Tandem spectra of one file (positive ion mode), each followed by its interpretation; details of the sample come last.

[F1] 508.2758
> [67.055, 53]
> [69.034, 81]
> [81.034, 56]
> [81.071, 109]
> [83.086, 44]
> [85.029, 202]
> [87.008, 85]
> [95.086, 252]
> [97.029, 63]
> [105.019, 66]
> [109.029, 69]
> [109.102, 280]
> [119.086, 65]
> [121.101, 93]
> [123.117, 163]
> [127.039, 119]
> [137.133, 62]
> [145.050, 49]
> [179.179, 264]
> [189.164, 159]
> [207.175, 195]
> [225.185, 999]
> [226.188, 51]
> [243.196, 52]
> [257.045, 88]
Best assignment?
Best ion formula, uncertain: C23H42NO11+. Energy setting: 27.5.
Peak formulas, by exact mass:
67.055: C5H7+
69.034: C4H5O+
81.034: C5H5O+
81.071: C6H9+
83.086: C6H11+
85.029: C4H5O2+
87.008: C3H3O3+
95.086: C7H11+
97.029: C5H5O2+
105.019: C3H5O4+
109.029: C6H5O2+
109.102: C8H13+
119.086: C9H11+
121.101: C9H13+
123.117: C9H15+
127.039: C6H7O3+
137.133: C10H17+
145.050: C6H9O4+
179.179: C13H23+
189.164: C14H21+
207.175: C14H23O+
225.185: C14H25O2+
243.196: C14H27O3+
257.045: C14H9O5+

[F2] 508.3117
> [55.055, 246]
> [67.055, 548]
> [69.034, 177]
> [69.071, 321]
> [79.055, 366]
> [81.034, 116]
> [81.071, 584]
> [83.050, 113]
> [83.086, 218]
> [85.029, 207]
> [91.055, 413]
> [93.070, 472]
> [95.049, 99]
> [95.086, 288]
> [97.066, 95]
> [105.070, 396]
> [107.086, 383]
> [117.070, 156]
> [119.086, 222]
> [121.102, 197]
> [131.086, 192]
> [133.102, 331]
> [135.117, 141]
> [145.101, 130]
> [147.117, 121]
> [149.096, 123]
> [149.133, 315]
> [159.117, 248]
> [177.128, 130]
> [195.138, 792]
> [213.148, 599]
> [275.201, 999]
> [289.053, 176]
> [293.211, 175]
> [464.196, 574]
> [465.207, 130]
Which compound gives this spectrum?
Likely formula C24H42O10 ([M+NH4]+, ion C24H46NO10+). Energy setting: 27.5.
Peak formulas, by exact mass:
55.055: C4H7+
67.055: C5H7+
69.034: C4H5O+
69.071: C5H9+
79.055: C6H7+
81.034: C5H5O+
81.071: C6H9+
83.050: C5H7O+
83.086: C6H11+
85.029: C4H5O2+
91.055: C7H7+
93.070: C7H9+
95.049: C6H7O+
95.086: C7H11+
97.066: C6H9O+
105.070: C8H9+
107.086: C8H11+
117.070: C9H9+
119.086: C9H11+
121.102: C9H13+
131.086: C10H11+
133.102: C10H13+
135.117: C10H15+
145.101: C11H13+
147.117: C11H15+
149.096: C10H13O+
149.133: C11H17+
159.117: C12H15+
177.128: C12H17O+
195.138: C12H19O2+
213.148: C12H21O3+
275.201: C18H27O2+

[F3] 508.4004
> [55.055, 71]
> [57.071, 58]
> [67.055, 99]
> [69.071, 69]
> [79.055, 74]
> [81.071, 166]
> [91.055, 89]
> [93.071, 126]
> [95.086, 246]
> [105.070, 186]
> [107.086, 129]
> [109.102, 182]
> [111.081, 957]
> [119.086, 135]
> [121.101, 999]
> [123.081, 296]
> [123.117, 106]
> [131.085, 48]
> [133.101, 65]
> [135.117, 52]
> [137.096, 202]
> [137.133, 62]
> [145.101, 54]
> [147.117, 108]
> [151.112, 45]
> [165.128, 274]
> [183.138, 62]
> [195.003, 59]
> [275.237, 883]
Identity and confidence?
Best ion formula, uncertain: C30H54NO5+. Energy setting: 27.5.
Peak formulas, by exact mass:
55.055: C4H7+
57.071: C4H9+
67.055: C5H7+
69.071: C5H9+
79.055: C6H7+
81.071: C6H9+
91.055: C7H7+
93.071: C7H9+
95.086: C7H11+
105.070: C8H9+
107.086: C8H11+
109.102: C8H13+
111.081: C7H11O+
119.086: C9H11+
121.101: C9H13+
123.081: C8H11O+
123.117: C9H15+
131.085: C10H11+
133.101: C10H13+
135.117: C10H15+
137.096: C9H13O+
137.133: C10H17+
145.101: C11H13+
147.117: C11H15+
151.112: C10H15O+
165.128: C11H17O+
183.138: C11H19O2+
275.237: C19H31O+

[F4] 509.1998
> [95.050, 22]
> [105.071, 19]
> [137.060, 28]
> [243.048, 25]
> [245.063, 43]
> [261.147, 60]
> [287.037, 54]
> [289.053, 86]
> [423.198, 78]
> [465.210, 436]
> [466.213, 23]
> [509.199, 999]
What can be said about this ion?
Likely formula C23H34O11 ([M+Na]+, ion C23H34NaO11+). Energy setting: 27.5.
Peak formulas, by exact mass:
95.050: C6H7O+
105.071: C8H9+
137.060: C8H9O2+
243.048: C8H12NaO7+
245.063: C8H14NaO7+
261.147: C14H22NaO3+
289.053: C9H14NaO9+
465.210: C22H34NaO9+ (loss of CO2)
509.199: C23H34NaO11+ (precursor)

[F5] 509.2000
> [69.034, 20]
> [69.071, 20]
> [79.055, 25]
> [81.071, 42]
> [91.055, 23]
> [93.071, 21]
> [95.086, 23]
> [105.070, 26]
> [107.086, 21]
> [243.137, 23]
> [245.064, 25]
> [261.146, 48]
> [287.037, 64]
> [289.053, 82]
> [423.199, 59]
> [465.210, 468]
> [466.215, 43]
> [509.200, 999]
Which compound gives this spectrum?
Likely formula C23H34O11 ([M+Na]+, ion C23H34NaO11+). Energy setting: 27.5.
Peak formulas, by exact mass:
69.034: C4H5O+
69.071: C5H9+
79.055: C6H7+
81.071: C6H9+
91.055: C7H7+
93.071: C7H9+
95.086: C7H11+
105.070: C8H9+
107.086: C8H11+
243.137: C14H20NaO2+
245.064: C8H14NaO7+
261.146: C14H22NaO3+
289.053: C9H14NaO9+
423.199: C20H32NaO8+ (loss of C3H2O3)
465.210: C22H34NaO9+ (loss of CO2)
509.200: C23H34NaO11+ (precursor)

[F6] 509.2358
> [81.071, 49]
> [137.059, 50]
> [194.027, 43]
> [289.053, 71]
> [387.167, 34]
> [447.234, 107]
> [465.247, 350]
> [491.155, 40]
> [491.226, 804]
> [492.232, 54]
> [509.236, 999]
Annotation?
Likely formula C24H38O10 ([M+Na]+, ion C24H38NaO10+). Energy setting: 27.5.
Peak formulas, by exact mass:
81.071: C6H9+
137.059: C8H9O2+
289.053: C9H14NaO9+
387.167: C18H27O9+ (loss of C6H11NaO)
465.247: C23H38NaO8+ (loss of CO2)
491.226: C24H36NaO9+ (loss of H2O)
509.236: C24H38NaO10+ (precursor)

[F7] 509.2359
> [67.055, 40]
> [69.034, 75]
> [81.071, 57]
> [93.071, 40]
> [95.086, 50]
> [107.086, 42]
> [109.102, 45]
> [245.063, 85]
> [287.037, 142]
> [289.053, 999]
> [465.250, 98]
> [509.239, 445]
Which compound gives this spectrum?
Likely formula C24H38O10 ([M+Na]+, ion C24H38NaO10+). Energy setting: 27.5.
Peak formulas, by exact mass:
67.055: C5H7+
69.034: C4H5O+
81.071: C6H9+
93.071: C7H9+
95.086: C7H11+
107.086: C8H11+
109.102: C8H13+
245.063: C8H14NaO7+
287.037: C9H12NaO9+
289.053: C9H14NaO9+
509.239: C24H38NaO10+ (precursor)

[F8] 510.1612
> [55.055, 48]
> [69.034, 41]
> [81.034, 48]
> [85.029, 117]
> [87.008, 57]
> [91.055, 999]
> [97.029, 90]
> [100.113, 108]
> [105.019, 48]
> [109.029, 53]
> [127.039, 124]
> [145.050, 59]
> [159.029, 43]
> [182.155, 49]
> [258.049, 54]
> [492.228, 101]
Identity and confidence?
Likely formula C23H24O12 ([M+NH4]+, ion C23H28NO12+). Energy setting: 27.5.
Peak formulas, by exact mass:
55.055: C4H7+
69.034: C4H5O+
81.034: C5H5O+
85.029: C4H5O2+
87.008: C3H3O3+
91.055: C7H7+
97.029: C5H5O2+
105.019: C3H5O4+
109.029: C6H5O2+
127.039: C6H7O3+
145.050: C6H9O4+
159.029: C6H7O5+
182.155: C11H20NO+

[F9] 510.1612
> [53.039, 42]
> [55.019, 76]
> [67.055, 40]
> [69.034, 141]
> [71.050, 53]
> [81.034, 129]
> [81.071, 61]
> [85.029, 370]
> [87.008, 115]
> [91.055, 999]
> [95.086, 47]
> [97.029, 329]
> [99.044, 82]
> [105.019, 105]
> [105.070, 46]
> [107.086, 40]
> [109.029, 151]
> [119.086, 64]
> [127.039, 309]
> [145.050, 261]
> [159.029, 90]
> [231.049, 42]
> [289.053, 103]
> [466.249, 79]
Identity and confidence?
Likely formula C23H24O12 ([M+NH4]+, ion C23H28NO12+). Energy setting: 27.5.
Peak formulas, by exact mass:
53.039: C4H5+
55.019: C3H3O+
67.055: C5H7+
69.034: C4H5O+
71.050: C4H7O+
81.034: C5H5O+
81.071: C6H9+
85.029: C4H5O2+
87.008: C3H3O3+
91.055: C7H7+
95.086: C7H11+
97.029: C5H5O2+
99.044: C5H7O2+
105.019: C3H5O4+
105.070: C8H9+
107.086: C8H11+
109.029: C6H5O2+
119.086: C9H11+
127.039: C6H7O3+
145.050: C6H9O4+
159.029: C6H7O5+

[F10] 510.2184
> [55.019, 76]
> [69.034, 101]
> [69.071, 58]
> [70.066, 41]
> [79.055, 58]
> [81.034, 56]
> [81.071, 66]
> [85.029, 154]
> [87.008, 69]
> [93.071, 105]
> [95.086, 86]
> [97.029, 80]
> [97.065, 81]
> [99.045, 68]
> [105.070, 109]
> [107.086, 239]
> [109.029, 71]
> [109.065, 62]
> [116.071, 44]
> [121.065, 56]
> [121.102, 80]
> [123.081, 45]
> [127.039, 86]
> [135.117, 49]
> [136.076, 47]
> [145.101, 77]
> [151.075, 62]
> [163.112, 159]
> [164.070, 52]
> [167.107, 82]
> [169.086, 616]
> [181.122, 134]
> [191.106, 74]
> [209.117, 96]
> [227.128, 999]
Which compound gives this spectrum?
Likely formula C21H32O13 ([M+NH4]+, ion C21H36NO13+). Energy setting: 27.5.
Peak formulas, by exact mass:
55.019: C3H3O+
69.034: C4H5O+
69.071: C5H9+
79.055: C6H7+
81.034: C5H5O+
81.071: C6H9+
85.029: C4H5O2+
87.008: C3H3O3+
93.071: C7H9+
95.086: C7H11+
97.029: C5H5O2+
97.065: C6H9O+
99.045: C5H7O2+
105.070: C8H9+
107.086: C8H11+
109.029: C6H5O2+
109.065: C7H9O+
121.065: C8H9O+
121.102: C9H13+
123.081: C8H11O+
127.039: C6H7O3+
135.117: C10H15+
145.101: C11H13+
151.075: C9H11O2+
163.112: C11H15O+
164.070: C9H10NO2+
167.107: C10H15O2+
169.086: C9H13O3+
181.122: C11H17O2+
191.106: C12H15O2+
209.117: C12H17O3+
227.128: C12H19O4+

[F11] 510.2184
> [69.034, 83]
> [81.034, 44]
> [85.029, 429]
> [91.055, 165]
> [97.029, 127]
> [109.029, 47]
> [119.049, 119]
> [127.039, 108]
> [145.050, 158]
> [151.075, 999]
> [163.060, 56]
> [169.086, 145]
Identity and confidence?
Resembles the [M+NH4]+ spectrum of jasminoside R (CC1=C(C(=O)OC2OC(COC3OC(CO)C(O)C(O)C3O)C(O)C(O)C2O)C(C)(C)CC=C1, m/z 508.2389); the precursor differs by +O -CH2. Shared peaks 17, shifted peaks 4. Formula C21H32O13, [M+NH4]+. The link is tentative. Energy setting: 27.5.
Peak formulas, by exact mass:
69.034: C4H5O+
81.034: C5H5O+
85.029: C4H5O2+
91.055: C7H7+
97.029: C5H5O2+
109.029: C6H5O2+
127.039: C6H7O3+
145.050: C6H9O4+
151.075: C9H11O2+
163.060: C6H11O5+
169.086: C9H13O3+

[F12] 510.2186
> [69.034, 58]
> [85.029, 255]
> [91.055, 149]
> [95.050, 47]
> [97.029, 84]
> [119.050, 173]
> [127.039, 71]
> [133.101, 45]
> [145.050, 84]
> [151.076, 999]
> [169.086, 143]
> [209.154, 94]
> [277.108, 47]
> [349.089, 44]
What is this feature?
Likely formula C21H32O13 ([M+NH4]+, ion C21H36NO13+). Energy setting: 27.5.
Peak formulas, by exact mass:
69.034: C4H5O+
85.029: C4H5O2+
91.055: C7H7+
95.050: C6H7O+
97.029: C5H5O2+
119.050: C8H7O+
127.039: C6H7O3+
133.101: C10H13+
145.050: C6H9O4+
151.076: C9H11O2+
169.086: C9H13O3+
209.154: C13H21O2+
277.108: C15H17O5+

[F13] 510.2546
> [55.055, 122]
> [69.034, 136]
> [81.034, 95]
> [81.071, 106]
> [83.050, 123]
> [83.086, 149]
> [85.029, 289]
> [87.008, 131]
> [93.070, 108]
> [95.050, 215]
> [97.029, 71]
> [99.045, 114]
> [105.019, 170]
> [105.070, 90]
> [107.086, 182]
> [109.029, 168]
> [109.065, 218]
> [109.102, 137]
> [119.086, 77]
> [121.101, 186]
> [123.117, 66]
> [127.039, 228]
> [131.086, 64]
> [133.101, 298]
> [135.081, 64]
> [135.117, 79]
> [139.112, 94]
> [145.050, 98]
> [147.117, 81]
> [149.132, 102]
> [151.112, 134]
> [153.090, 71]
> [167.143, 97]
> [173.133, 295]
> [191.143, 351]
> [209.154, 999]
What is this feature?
Likely formula C22H36O12 ([M+NH4]+, ion C22H40NO12+). Energy setting: 27.5.
Peak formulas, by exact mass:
55.055: C4H7+
69.034: C4H5O+
81.034: C5H5O+
81.071: C6H9+
83.050: C5H7O+
83.086: C6H11+
85.029: C4H5O2+
87.008: C3H3O3+
93.070: C7H9+
95.050: C6H7O+
97.029: C5H5O2+
99.045: C5H7O2+
105.019: C3H5O4+
105.070: C8H9+
107.086: C8H11+
109.029: C6H5O2+
109.065: C7H9O+
109.102: C8H13+
119.086: C9H11+
121.101: C9H13+
123.117: C9H15+
127.039: C6H7O3+
131.086: C10H11+
133.101: C10H13+
135.081: C9H11O+
135.117: C10H15+
139.112: C9H15O+
145.050: C6H9O4+
147.117: C11H15+
149.132: C11H17+
151.112: C10H15O+
153.090: C9H13O2+
167.143: C11H19O+
173.133: C13H17+
191.143: C13H19O+
209.154: C13H21O2+

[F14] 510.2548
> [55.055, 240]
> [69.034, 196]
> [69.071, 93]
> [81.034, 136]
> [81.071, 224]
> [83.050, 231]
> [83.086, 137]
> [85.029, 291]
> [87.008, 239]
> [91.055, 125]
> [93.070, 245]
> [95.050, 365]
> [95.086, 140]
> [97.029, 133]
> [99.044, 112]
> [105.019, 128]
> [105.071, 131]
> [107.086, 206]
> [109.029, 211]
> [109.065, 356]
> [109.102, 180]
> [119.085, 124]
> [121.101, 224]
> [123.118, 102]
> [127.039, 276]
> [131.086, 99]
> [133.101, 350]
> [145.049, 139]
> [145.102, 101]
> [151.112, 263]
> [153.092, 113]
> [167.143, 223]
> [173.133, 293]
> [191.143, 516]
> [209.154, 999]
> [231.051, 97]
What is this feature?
Likely formula C22H36O12 ([M+NH4]+, ion C22H40NO12+). Energy setting: 27.5.
Peak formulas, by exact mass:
55.055: C4H7+
69.034: C4H5O+
69.071: C5H9+
81.034: C5H5O+
81.071: C6H9+
83.050: C5H7O+
83.086: C6H11+
85.029: C4H5O2+
87.008: C3H3O3+
91.055: C7H7+
93.070: C7H9+
95.050: C6H7O+
95.086: C7H11+
97.029: C5H5O2+
99.044: C5H7O2+
105.019: C3H5O4+
105.071: C8H9+
107.086: C8H11+
109.029: C6H5O2+
109.065: C7H9O+
109.102: C8H13+
119.085: C9H11+
121.101: C9H13+
123.118: C9H15+
127.039: C6H7O3+
131.086: C10H11+
133.101: C10H13+
145.049: C6H9O4+
145.102: C11H13+
151.112: C10H15O+
153.092: C9H13O2+
167.143: C11H19O+
173.133: C13H17+
191.143: C13H19O+
209.154: C13H21O2+
231.051: C9H11O7+

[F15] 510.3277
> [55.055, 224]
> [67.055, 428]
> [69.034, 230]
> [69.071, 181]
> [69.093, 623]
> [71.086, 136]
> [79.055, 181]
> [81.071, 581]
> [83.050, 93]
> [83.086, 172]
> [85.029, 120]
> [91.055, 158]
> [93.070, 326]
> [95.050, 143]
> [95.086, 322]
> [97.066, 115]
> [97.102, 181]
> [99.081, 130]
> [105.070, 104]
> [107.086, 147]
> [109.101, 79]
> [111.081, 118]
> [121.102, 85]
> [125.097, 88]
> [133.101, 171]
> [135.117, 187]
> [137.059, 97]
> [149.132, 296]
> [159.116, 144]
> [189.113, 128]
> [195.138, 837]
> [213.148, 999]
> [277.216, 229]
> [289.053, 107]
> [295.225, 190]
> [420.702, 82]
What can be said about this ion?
Likely formula C24H44O10 ([M+NH4]+, ion C24H48NO10+). Energy setting: 27.5.
Peak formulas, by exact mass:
55.055: C4H7+
67.055: C5H7+
69.034: C4H5O+
69.071: C5H9+
71.086: C5H11+
79.055: C6H7+
81.071: C6H9+
83.050: C5H7O+
83.086: C6H11+
85.029: C4H5O2+
91.055: C7H7+
93.070: C7H9+
95.050: C6H7O+
95.086: C7H11+
97.066: C6H9O+
97.102: C7H13+
99.081: C6H11O+
105.070: C8H9+
107.086: C8H11+
109.101: C8H13+
111.081: C7H11O+
121.102: C9H13+
125.097: C8H13O+
133.101: C10H13+
135.117: C10H15+
137.059: C8H9O2+
149.132: C11H17+
159.116: C12H15+
189.113: C9H17O4+
195.138: C12H19O2+
213.148: C12H21O3+
277.216: C18H29O2+

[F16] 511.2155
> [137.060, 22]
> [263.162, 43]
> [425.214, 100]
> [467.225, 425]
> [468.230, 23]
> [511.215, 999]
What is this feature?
Likely formula C23H36O11 ([M+Na]+, ion C23H36NaO11+). Energy setting: 27.5.
Peak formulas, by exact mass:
137.060: C8H9O2+
263.162: C14H24NaO3+
467.225: C22H36NaO9+ (loss of CO2)
511.215: C23H36NaO11+ (precursor)

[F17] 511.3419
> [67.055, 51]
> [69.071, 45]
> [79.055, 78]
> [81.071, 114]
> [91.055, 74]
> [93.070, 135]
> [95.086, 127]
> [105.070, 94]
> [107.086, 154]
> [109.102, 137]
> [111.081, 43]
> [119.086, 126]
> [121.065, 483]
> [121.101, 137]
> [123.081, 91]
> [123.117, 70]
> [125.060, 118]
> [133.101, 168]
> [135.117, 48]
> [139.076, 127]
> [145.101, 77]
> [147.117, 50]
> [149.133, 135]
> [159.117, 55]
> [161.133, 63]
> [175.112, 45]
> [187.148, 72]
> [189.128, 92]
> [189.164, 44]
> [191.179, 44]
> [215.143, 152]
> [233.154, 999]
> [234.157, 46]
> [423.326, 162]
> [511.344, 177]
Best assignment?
Ion formula C32H47O5+; adduct and structure open. Energy setting: 27.5.
Peak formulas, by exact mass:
67.055: C5H7+
69.071: C5H9+
79.055: C6H7+
81.071: C6H9+
91.055: C7H7+
93.070: C7H9+
95.086: C7H11+
105.070: C8H9+
107.086: C8H11+
109.102: C8H13+
111.081: C7H11O+
119.086: C9H11+
121.065: C8H9O+
121.101: C9H13+
123.081: C8H11O+
123.117: C9H15+
125.060: C7H9O2+
133.101: C10H13+
135.117: C10H15+
139.076: C8H11O2+
145.101: C11H13+
147.117: C11H15+
149.133: C11H17+
159.117: C12H15+
161.133: C12H17+
175.112: C12H15O+
187.148: C14H19+
189.128: C13H17O+
189.164: C14H21+
191.179: C14H23+
215.143: C15H19O+
233.154: C15H21O2+
423.326: C29H43O2+ (loss of C3H4O3)
511.344: C32H47O5+ (precursor)

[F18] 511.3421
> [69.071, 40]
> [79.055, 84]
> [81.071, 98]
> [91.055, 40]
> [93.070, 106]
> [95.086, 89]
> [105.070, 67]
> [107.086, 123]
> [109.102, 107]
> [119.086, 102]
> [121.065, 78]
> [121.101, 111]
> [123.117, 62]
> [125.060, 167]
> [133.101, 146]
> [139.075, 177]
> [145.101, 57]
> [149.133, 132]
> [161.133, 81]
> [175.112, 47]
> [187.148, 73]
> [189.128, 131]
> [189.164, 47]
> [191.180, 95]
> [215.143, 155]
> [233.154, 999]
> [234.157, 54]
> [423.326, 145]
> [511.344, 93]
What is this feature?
Ion formula C32H47O5+; adduct and structure open. Energy setting: 27.5.
Peak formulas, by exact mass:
69.071: C5H9+
79.055: C6H7+
81.071: C6H9+
91.055: C7H7+
93.070: C7H9+
95.086: C7H11+
105.070: C8H9+
107.086: C8H11+
109.102: C8H13+
119.086: C9H11+
121.065: C8H9O+
121.101: C9H13+
123.117: C9H15+
125.060: C7H9O2+
133.101: C10H13+
139.075: C8H11O2+
145.101: C11H13+
149.133: C11H17+
161.133: C12H17+
175.112: C12H15O+
187.148: C14H19+
189.128: C13H17O+
189.164: C14H21+
191.180: C14H23+
215.143: C15H19O+
233.154: C15H21O2+
423.326: C29H43O2+ (loss of C3H4O3)
511.344: C32H47O5+ (precursor)

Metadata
Study organism: Platycodon grandiflorus
Instrument: Q Exactive
Data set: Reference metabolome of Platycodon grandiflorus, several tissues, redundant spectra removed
